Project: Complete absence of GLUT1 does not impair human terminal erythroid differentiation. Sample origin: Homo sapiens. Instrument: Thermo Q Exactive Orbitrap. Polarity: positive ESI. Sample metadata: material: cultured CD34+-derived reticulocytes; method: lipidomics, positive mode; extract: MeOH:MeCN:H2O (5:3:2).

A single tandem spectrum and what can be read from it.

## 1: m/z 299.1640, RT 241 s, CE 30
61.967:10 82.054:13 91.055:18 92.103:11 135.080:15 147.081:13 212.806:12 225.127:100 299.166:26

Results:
1 (299.1640): Ion formula C19H23O3+; adduct and structure open. May be an in-source fragment.
Peak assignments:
91.055 = C7H7+
147.081 = C10H11O+
225.127 = C16H17O+ (C3H6O2 lost)
299.166 = C19H23O3+ precursor
